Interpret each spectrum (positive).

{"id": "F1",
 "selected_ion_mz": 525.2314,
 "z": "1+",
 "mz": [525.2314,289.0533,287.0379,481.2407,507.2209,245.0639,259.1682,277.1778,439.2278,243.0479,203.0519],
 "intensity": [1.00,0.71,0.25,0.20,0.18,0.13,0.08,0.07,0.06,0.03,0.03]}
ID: Ion C24H38NaO11+, likely [M+Na]+ of C24H38O11; structure open. Estimated probability 0.93. It comes off at 183 s.
Fragment ions: 203.0519 C6H12NaO6+; 243.0479 C8H12NaO7+; 245.0639 C8H14NaO7+; 277.1778 C15H26NaO3+; 287.0379 C9H12NaO9+; 289.0533 C9H14NaO9+; 481.2407 C23H38NaO9+; 507.2209 C24H36NaO10+; 525.2314 precursor

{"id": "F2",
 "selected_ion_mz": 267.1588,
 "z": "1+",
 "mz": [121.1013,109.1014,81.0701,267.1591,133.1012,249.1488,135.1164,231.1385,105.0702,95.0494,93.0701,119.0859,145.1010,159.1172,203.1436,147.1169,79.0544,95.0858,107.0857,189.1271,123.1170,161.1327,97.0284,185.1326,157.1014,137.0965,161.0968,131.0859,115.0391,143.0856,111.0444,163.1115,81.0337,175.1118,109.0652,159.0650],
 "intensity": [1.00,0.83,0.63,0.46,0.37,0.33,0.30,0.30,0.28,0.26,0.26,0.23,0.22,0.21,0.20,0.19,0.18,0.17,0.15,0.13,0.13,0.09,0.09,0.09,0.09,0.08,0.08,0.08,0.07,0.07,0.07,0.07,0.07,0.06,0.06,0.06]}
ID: The ion is C15H23O4+. Estimated probability 1.00. It comes off at 185 s.
Fragment ions: 79.0544 C6H7+; 81.0337 C5H5O+; 81.0701 C6H9+; 93.0701 C7H9+; 95.0494 C6H7O+; 95.0858 C7H11+; 97.0284 C5H5O2+; 105.0702 C8H9+; 107.0857 C8H11+; 109.0652 C7H9O+; 109.1014 C8H13+; 111.0444 C6H7O2+; 115.0391 C5H7O3+; 119.0859 C9H11+; 121.1013 C9H13+; 123.1170 C9H15+; 131.0859 C10H11+; 133.1012 C10H13+; 135.1164 C10H15+; 137.0965 C9H13O+; 143.0856 C11H11+; 145.1010 C11H13+; 147.1169 C11H15+; 157.1014 C12H13+; 159.0650 C7H11O4+; 159.1172 C12H15+; 161.0968 C11H13O+; 161.1327 C12H17+; 163.1115 C11H15O+; 175.1118 C12H15O+; 185.1326 C14H17+; 189.1271 C13H17O+; 203.1436 C14H19O+; 231.1385 C15H19O2+; 249.1488 C15H21O3+; 267.1591 precursor

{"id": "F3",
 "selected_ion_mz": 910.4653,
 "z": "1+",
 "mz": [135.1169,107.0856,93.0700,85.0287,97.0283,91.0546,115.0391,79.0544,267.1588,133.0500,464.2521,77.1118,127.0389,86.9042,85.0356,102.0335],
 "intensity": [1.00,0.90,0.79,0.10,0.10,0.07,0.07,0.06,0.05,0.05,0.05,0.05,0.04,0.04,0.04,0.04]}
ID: CC1(C)C2CC=C(COC3OC(COC4OCC(O)(CO)C4O)C(O)C(O)C3O)C1C2 or a close isomer (C21H34O10, [2M+NH4]+). Likely class: Prenol lipids. Another ion of the same compound would help confirm this. Estimated probability 0.91. It comes off at 186 s.
Fragment ions: 79.0544 C6H7+; 85.0287 C4H5O2+; 91.0546 C7H7+; 93.0700 C7H9+; 97.0283 C5H5O2+; 102.0335 C7H4N+; 107.0856 C8H11+; 115.0391 C5H7O3+; 127.0389 C6H7O3+; 133.0500 C5H9O4+; 135.1169 C10H15+; 267.1588 C15H23O4+

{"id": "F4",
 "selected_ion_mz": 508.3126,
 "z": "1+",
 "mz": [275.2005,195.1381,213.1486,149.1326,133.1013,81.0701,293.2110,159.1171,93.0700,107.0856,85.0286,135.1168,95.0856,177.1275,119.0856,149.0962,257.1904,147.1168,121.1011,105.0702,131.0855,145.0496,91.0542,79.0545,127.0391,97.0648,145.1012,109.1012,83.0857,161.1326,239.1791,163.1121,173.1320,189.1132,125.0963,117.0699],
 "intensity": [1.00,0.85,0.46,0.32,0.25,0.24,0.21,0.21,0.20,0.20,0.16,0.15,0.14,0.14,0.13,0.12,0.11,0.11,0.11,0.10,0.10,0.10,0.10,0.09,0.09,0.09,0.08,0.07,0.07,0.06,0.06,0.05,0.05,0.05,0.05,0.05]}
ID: Ion C24H46NO10+, likely [M+NH4]+ of C24H42O10; structure open. Likely class: Fatty Acyls. Estimated probability 0.97. It comes off at 190 s.
Fragment ions: 79.0545 C6H7+; 81.0701 C6H9+; 83.0857 C6H11+; 85.0286 C4H5O2+; 91.0542 C7H7+; 93.0700 C7H9+; 95.0856 C7H11+; 97.0648 C6H9O+; 105.0702 C8H9+; 107.0856 C8H11+; 109.1012 C8H13+; 117.0699 C9H9+; 119.0856 C9H11+; 121.1011 C9H13+; 125.0963 C8H13O+; 127.0391 C6H7O3+; 131.0855 C10H11+; 133.1013 C10H13+; 135.1168 C10H15+; 145.0496 C6H9O4+; 145.1012 C11H13+; 147.1168 C11H15+; 149.0962 C10H13O+; 149.1326 C11H17+; 159.1171 C12H15+; 161.1326 C12H17+; 163.1121 C11H15O+; 173.1320 C13H17+; 177.1275 C12H17O+; 189.1132 C9H17O4+; 195.1381 C12H19O2+; 213.1486 C12H21O3+; 239.1791 C18H23+; 257.1904 C18H25O+; 275.2005 C18H27O2+

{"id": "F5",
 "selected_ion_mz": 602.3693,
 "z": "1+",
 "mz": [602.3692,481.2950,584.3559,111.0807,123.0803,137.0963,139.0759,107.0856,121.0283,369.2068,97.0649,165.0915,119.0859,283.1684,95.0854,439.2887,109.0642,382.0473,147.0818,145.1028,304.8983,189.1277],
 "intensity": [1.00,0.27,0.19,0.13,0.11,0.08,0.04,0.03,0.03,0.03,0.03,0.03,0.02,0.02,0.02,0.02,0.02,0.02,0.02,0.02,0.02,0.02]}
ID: The ion is C34H52NO8+. Estimated probability 0.92. It comes off at 190 s.
Fragment ions: 95.0854 C7H11+; 97.0649 C6H9O+; 107.0856 C8H11+; 109.0642 C7H9O+; 111.0807 C7H11O+; 119.0859 C9H11+; 121.0283 C7H5O2+; 123.0803 C8H11O+; 137.0963 C9H13O+; 139.0759 C8H11O2+; 165.0915 C10H13O2+; 189.1277 C13H17O+; 283.1684 C19H23O2+; 369.2068 C23H29O4+; 481.2950 C30H41O5+; 584.3559 C34H50NO7+; 602.3692 precursor

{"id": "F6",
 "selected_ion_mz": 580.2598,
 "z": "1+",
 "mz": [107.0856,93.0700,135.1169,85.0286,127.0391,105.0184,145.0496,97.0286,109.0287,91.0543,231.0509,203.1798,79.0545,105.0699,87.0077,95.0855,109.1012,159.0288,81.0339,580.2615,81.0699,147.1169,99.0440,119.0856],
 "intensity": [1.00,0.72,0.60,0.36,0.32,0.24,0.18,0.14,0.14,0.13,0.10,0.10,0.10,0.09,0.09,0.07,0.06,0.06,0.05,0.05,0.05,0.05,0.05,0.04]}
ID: Ion C25H42NO14+, likely [M+NH4]+ of C25H38O14; structure open. Likely class: Prenol lipids. Estimated probability 0.83. It comes off at 191 s.
Fragment ions: 79.0545 C6H7+; 81.0339 C5H5O+; 81.0699 C6H9+; 85.0286 C4H5O2+; 87.0077 C3H3O3+; 91.0543 C7H7+; 93.0700 C7H9+; 95.0855 C7H11+; 97.0286 C5H5O2+; 99.0440 C5H7O2+; 105.0184 C3H5O4+; 105.0699 C8H9+; 107.0856 C8H11+; 109.0287 C6H5O2+; 109.1012 C8H13+; 119.0856 C9H11+; 127.0391 C6H7O3+; 135.1169 C10H15+; 145.0496 C6H9O4+; 147.1169 C11H15+; 159.0288 C6H7O5+; 203.1798 C15H23+; 231.0509 C9H11O7+; 580.2615 precursor

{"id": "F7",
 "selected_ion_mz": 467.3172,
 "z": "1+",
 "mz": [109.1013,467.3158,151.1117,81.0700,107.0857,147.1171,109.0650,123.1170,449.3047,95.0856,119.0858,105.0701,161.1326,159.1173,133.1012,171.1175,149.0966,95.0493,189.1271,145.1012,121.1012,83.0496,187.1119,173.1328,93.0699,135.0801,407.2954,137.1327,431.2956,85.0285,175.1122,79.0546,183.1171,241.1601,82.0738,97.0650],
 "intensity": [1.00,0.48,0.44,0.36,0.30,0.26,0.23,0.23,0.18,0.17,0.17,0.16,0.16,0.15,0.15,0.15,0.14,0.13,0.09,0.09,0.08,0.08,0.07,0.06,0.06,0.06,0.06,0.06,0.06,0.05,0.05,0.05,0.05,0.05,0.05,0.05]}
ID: The ion is C30H43O4+. May be an in-source fragment. Estimated probability 0.97. It comes off at 194 s.
Fragment ions: 79.0546 C6H7+; 81.0700 C6H9+; 83.0496 C5H7O+; 85.0285 C4H5O2+; 93.0699 C7H9+; 95.0493 C6H7O+; 95.0856 C7H11+; 97.0650 C6H9O+; 105.0701 C8H9+; 107.0857 C8H11+; 109.0650 C7H9O+; 109.1013 C8H13+; 119.0858 C9H11+; 121.1012 C9H13+; 123.1170 C9H15+; 133.1012 C10H13+; 135.0801 C9H11O+; 137.1327 C10H17+; 145.1012 C11H13+; 147.1171 C11H15+; 149.0966 C10H13O+; 151.1117 C10H15O+; 159.1173 C12H15+; 161.1326 C12H17+; 171.1175 C13H15+; 173.1328 C13H17+; 175.1122 C12H15O+; 183.1171 C14H15+; 187.1119 C13H15O+; 189.1271 C13H17O+; 241.1601 C17H21O+; 407.2954 C28H39O2+; 431.2956 C30H39O2+; 449.3047 C30H41O3+; 467.3158 precursor

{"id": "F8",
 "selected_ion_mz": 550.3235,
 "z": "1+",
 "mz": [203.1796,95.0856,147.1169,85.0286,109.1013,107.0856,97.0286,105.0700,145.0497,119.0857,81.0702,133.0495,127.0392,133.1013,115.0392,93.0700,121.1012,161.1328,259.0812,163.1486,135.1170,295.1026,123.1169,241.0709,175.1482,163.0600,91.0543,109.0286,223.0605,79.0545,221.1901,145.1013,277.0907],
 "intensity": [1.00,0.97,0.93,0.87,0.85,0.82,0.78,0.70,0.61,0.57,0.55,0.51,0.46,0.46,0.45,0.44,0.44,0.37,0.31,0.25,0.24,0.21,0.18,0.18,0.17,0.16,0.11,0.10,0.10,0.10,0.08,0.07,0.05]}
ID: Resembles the [M+NH4]+ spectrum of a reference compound (CC(O)C=CC1C(C)CC(OC2OC(COC3OCC(O)(CO)C3O)C(O)C(O)C2O)CC1(C)C, m/z 524.3065); the precursor differs by +C2H2. Likely C26H44O11, observed as [M+NH4]+. The link is tentative. It comes off at 195 s.
Fragment ions: 79.0545 C6H7+; 81.0702 C6H9+; 85.0286 C4H5O2+; 91.0543 C7H7+; 93.0700 C7H9+; 95.0856 C7H11+; 97.0286 C5H5O2+; 105.0700 C8H9+; 107.0856 C8H11+; 109.1013 C8H13+; 115.0392 C5H7O3+; 119.0857 C9H11+; 121.1012 C9H13+; 123.1169 C9H15+; 127.0392 C6H7O3+; 133.0495 C5H9O4+; 133.1013 C10H13+; 135.1170 C10H15+; 145.0497 C6H9O4+; 145.1013 C11H13+; 147.1169 C11H15+; 161.1328 C12H17+; 163.0600 C6H11O5+; 163.1486 C12H19+; 175.1482 C13H19+; 203.1796 C15H23+; 221.1901 C15H25O+; 241.0709 C11H13O6+; 259.0812 C11H15O7+; 277.0907 C11H17O8+; 295.1026 C11H19O9+

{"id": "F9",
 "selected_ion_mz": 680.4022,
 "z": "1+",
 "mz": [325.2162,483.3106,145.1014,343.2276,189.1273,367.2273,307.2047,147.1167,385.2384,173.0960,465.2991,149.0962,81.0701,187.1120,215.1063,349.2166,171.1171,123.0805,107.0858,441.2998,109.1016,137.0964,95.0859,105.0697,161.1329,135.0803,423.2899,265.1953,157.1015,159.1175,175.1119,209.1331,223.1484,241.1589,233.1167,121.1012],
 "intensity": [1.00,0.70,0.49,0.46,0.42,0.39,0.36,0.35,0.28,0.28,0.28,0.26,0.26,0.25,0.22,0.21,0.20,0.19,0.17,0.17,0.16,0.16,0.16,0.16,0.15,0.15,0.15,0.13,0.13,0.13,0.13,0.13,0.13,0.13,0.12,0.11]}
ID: Ion C36H58NO11+, likely [M+NH4]+ of C36H54O11; structure open. Likely class: Steroids and steroid derivatives. Estimated probability 0.93. It comes off at 196 s.
Fragment ions: 81.0701 C6H9+; 95.0859 C7H11+; 105.0697 C8H9+; 107.0858 C8H11+; 109.1016 C8H13+; 121.1012 C9H13+; 123.0805 C8H11O+; 135.0803 C9H11O+; 137.0964 C9H13O+; 145.1014 C11H13+; 147.1167 C11H15+; 149.0962 C10H13O+; 157.1015 C12H13+; 159.1175 C12H15+; 161.1329 C12H17+; 171.1171 C13H15+; 173.0960 C12H13O+; 175.1119 C12H15O+; 187.1120 C13H15O+; 189.1273 C13H17O+; 209.1331 C16H17+; 215.1063 C14H15O2+; 223.1484 C17H19+; 233.1167 C14H17O3+; 241.1589 C17H21O+; 265.1953 C20H25+; 307.2047 C22H27O+; 325.2162 C22H29O2+; 343.2276 C22H31O3+; 349.2166 C24H29O2+; 367.2273 C24H31O3+; 385.2384 C24H33O4+; 423.2899 C28H39O3+; 441.2998 C28H41O4+; 483.3106 C30H43O5+

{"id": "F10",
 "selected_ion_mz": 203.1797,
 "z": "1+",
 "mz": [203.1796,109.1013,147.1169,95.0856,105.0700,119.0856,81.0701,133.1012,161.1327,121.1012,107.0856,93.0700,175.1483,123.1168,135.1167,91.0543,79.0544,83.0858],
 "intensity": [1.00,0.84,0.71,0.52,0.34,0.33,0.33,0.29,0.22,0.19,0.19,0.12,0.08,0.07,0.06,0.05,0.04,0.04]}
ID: The ion is C15H23+. Estimated probability 1.00. It comes off at 198 s.
Fragment ions: 79.0544 C6H7+; 81.0701 C6H9+; 83.0858 C6H11+; 91.0543 C7H7+; 93.0700 C7H9+; 95.0856 C7H11+; 105.0700 C8H9+; 107.0856 C8H11+; 109.1013 C8H13+; 119.0856 C9H11+; 121.1012 C9H13+; 123.1168 C9H15+; 133.1012 C10H13+; 135.1167 C10H15+; 147.1169 C11H15+; 161.1327 C12H17+; 175.1483 C13H19+; 203.1796 precursor

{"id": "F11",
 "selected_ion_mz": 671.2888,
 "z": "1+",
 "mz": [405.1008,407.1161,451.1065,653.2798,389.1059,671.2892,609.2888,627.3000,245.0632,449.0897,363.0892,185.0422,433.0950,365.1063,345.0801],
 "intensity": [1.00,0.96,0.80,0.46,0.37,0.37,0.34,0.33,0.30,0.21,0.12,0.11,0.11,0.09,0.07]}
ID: Ion C30H48NaO15+, likely [M+Na]+ of C30H48O15; structure open. Estimated probability 0.91. It comes off at 198 s.
Fragment ions: 185.0422 C6H10NaO5+; 245.0632 C8H14NaO7+; 363.0892 C12H20NaO11+; 407.1161 C14H24NaO12+; 433.0950 C15H22NaO13+; 449.0897 C15H22NaO14+; 609.2888 C29H46NaO12+; 627.3000 C29H48NaO13+; 653.2798 C30H46NaO14+; 671.2892 precursor

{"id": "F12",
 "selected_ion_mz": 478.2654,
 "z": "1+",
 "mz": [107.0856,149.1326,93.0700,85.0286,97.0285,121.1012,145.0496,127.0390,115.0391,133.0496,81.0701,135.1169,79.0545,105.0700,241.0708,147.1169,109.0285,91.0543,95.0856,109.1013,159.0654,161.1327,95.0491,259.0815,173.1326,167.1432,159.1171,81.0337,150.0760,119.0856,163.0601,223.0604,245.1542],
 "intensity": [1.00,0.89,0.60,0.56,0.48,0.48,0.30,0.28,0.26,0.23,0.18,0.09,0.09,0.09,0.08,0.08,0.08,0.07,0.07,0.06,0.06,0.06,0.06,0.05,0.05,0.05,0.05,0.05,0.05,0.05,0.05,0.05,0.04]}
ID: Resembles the [M+NH4]+ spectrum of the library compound (CC1(C)C2CC=C(COC3OC(COC4OCC(O)(CO)C4O)C(O)C(O)C3O)C1C2, m/z 464.2490); the precursor differs by +CH2. So [M+NH4]+ of C22H36O10. Treat the relationship as a lead only. It comes off at 199 s.
Fragment ions: 79.0545 C6H7+; 81.0337 C5H5O+; 81.0701 C6H9+; 85.0286 C4H5O2+; 91.0543 C7H7+; 93.0700 C7H9+; 95.0491 C6H7O+; 95.0856 C7H11+; 97.0285 C5H5O2+; 105.0700 C8H9+; 107.0856 C8H11+; 109.0285 C6H5O2+; 109.1013 C8H13+; 115.0391 C5H7O3+; 119.0856 C9H11+; 121.1012 C9H13+; 127.0390 C6H7O3+; 133.0496 C5H9O4+; 135.1169 C10H15+; 145.0496 C6H9O4+; 147.1169 C11H15+; 149.1326 C11H17+; 150.0760 C5H12NO4+; 159.0654 C7H11O4+; 159.1171 C12H15+; 161.1327 C12H17+; 163.0601 C6H11O5+; 173.1326 C13H17+

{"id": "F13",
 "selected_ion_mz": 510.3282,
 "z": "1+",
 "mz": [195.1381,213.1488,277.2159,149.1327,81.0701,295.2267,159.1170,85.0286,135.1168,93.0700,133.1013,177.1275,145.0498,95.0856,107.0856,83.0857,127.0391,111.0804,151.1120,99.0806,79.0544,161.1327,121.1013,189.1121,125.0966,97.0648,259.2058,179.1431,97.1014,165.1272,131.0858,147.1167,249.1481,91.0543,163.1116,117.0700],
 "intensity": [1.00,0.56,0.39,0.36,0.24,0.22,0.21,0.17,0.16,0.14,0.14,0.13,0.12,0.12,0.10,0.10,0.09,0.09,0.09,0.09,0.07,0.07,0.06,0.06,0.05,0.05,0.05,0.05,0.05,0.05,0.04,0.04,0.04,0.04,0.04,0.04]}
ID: Ion C24H48NO10+, likely [M+NH4]+ of C24H44O10; structure open. Likely class: Fatty Acyls. Estimated probability 0.98. It comes off at 199 s.
Fragment ions: 79.0544 C6H7+; 81.0701 C6H9+; 83.0857 C6H11+; 85.0286 C4H5O2+; 91.0543 C7H7+; 93.0700 C7H9+; 95.0856 C7H11+; 97.0648 C6H9O+; 97.1014 C7H13+; 99.0806 C6H11O+; 107.0856 C8H11+; 111.0804 C7H11O+; 117.0700 C9H9+; 121.1013 C9H13+; 125.0966 C8H13O+; 127.0391 C6H7O3+; 131.0858 C10H11+; 133.1013 C10H13+; 135.1168 C10H15+; 145.0498 C6H9O4+; 147.1167 C11H15+; 149.1327 C11H17+; 151.1120 C10H15O+; 159.1170 C12H15+; 161.1327 C12H17+; 163.1116 C11H15O+; 165.1272 C11H17O+; 177.1275 C12H17O+; 179.1431 C12H19O+; 189.1121 C9H17O4+; 195.1381 C12H19O2+; 213.1488 C12H21O3+; 249.1481 C15H21O3+; 259.2058 C18H27O+; 277.2159 C18H29O2+

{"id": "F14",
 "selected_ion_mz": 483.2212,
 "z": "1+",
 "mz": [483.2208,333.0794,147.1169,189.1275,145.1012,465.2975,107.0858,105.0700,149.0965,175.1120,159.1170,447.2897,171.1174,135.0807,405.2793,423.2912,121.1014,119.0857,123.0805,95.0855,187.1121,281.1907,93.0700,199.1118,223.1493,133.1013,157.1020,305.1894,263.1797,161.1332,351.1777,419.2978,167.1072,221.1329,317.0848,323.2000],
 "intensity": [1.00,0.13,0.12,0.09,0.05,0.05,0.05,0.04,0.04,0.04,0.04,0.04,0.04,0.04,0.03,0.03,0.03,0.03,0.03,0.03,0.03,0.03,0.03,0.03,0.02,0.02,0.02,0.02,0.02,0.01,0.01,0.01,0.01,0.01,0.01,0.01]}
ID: Ion C22H36NaO10+, likely [M+Na]+ of C22H36O10; structure open. Another ion of the same compound would help confirm this. Estimated probability 0.91. It comes off at 199 s.
Fragment ions: 93.0700 C7H9+; 95.0855 C7H11+; 105.0700 C8H9+; 107.0858 C8H11+; 119.0857 C9H11+; 121.1014 C9H13+; 123.0805 C8H11O+; 133.1013 C10H13+; 135.0807 C9H11O+; 145.1012 C11H13+; 147.1169 C11H15+; 149.0965 C10H13O+; 157.1020 C12H13+; 159.1170 C12H15+; 161.1332 C12H17+; 167.1072 C10H15O2+; 171.1174 C13H15+; 175.1120 C12H15O+; 187.1121 C13H15O+; 189.1275 C13H17O+; 199.1118 C14H15O+; 221.1329 C17H17+; 223.1493 C17H19+; 263.1797 C20H23+; 281.1907 C20H25O+; 317.0848 C11H18NaO9+; 333.0794 C11H18NaO10+; 351.1777 C17H28NaO6+; 483.2208 precursor

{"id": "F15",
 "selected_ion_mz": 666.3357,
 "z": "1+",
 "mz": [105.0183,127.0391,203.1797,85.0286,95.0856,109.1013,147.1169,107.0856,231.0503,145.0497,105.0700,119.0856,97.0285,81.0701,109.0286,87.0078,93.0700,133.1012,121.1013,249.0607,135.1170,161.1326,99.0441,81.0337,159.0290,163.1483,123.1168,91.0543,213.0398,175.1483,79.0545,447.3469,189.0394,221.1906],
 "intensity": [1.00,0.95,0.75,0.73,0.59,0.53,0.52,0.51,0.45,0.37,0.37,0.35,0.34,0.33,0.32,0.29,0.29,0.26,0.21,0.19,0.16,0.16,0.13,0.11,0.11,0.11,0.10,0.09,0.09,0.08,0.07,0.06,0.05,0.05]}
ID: Ion C30H52NO15+, likely [M+NH4]+ of C30H48O15; structure open. Estimated probability 0.99. It comes off at 201 s.
Fragment ions: 79.0545 C6H7+; 81.0337 C5H5O+; 81.0701 C6H9+; 85.0286 C4H5O2+; 87.0078 C3H3O3+; 91.0543 C7H7+; 93.0700 C7H9+; 95.0856 C7H11+; 97.0285 C5H5O2+; 99.0441 C5H7O2+; 105.0183 C3H5O4+; 105.0700 C8H9+; 107.0856 C8H11+; 109.0286 C6H5O2+; 109.1013 C8H13+; 119.0856 C9H11+; 121.1013 C9H13+; 123.1168 C9H15+; 127.0391 C6H7O3+; 133.1012 C10H13+; 135.1170 C10H15+; 145.0497 C6H9O4+; 147.1169 C11H15+; 159.0290 C6H7O5+; 161.1326 C12H17+; 163.1483 C12H19+; 175.1483 C13H19+; 189.0394 C7H9O6+; 203.1797 C15H23+; 213.0398 C9H9O6+; 221.1906 C15H25O+; 231.0503 C9H11O7+; 249.0607 C9H13O8+; 447.3469 C28H47O4+

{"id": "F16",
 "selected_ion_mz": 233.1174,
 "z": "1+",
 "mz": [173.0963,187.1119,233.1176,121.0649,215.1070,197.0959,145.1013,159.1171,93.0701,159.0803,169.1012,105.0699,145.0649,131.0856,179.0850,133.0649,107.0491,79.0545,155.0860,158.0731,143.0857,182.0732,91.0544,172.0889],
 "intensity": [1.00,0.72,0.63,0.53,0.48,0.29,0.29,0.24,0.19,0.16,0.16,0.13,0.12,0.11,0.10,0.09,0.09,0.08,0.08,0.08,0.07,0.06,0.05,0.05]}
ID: The ion is C14H17O3+. Estimated probability 1.00. It comes off at 202 s.
Fragment ions: 79.0545 C6H7+; 91.0544 C7H7+; 93.0701 C7H9+; 105.0699 C8H9+; 107.0491 C7H7O+; 121.0649 C8H9O+; 131.0856 C10H11+; 133.0649 C9H9O+; 143.0857 C11H11+; 145.0649 C10H9O+; 145.1013 C11H13+; 155.0860 C12H11+; 159.0803 C11H11O+; 159.1171 C12H15+; 169.1012 C13H13+; 173.0963 C12H13O+; 179.0850 C14H11+; 187.1119 C13H15O+; 197.0959 C14H13O+; 215.1070 C14H15O2+; 233.1176 precursor

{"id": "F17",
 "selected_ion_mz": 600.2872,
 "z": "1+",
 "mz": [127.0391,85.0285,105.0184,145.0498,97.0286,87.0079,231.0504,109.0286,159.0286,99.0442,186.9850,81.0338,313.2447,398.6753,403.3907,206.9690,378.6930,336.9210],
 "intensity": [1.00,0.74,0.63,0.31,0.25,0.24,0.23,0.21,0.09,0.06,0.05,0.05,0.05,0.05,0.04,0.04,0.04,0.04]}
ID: Ion C25H46NO15+, likely [M+NH4]+ of C25H42O15; structure open. Estimated probability 0.98. It comes off at 202 s.
Fragment ions: 81.0338 C5H5O+; 85.0285 C4H5O2+; 87.0079 C3H3O3+; 97.0286 C5H5O2+; 99.0442 C5H7O2+; 105.0184 C3H5O4+; 109.0286 C6H5O2+; 127.0391 C6H7O3+; 145.0498 C6H9O4+; 159.0286 C6H7O5+; 231.0504 C9H11O7+

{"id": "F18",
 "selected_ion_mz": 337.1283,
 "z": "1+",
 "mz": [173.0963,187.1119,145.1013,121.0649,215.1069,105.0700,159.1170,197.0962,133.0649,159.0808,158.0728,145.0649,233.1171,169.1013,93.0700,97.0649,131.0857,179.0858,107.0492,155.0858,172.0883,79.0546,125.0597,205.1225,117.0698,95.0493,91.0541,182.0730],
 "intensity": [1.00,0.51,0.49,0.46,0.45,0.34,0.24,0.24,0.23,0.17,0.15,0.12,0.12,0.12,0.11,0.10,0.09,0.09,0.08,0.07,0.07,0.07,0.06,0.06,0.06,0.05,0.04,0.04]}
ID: The ion is C17H21O7+. Estimated probability 1.00. It comes off at 202 s.
Fragment ions: 79.0546 C6H7+; 91.0541 C7H7+; 93.0700 C7H9+; 95.0493 C6H7O+; 97.0649 C6H9O+; 105.0700 C8H9+; 107.0492 C7H7O+; 117.0698 C9H9+; 121.0649 C8H9O+; 125.0597 C7H9O2+; 131.0857 C10H11+; 133.0649 C9H9O+; 145.0649 C10H9O+; 145.1013 C11H13+; 155.0858 C12H11+; 158.0728 C11H10O+•; 159.0808 C11H11O+; 159.1170 C12H15+; 169.1013 C13H13+; 173.0963 C12H13O+; 179.0858 C14H11+; 187.1119 C13H15O+; 197.0962 C14H13O+; 205.1225 C13H17O2+; 215.1069 C14H15O2+; 233.1171 C14H17O3+

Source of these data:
Species: Cucumis melo
Mass spectrometer: q-exactive
Time: 45 days plant
Treatment: untreated seeds (control)
Material: stem
Data set: Bacterized plants 2 - control and 3610
MassIVE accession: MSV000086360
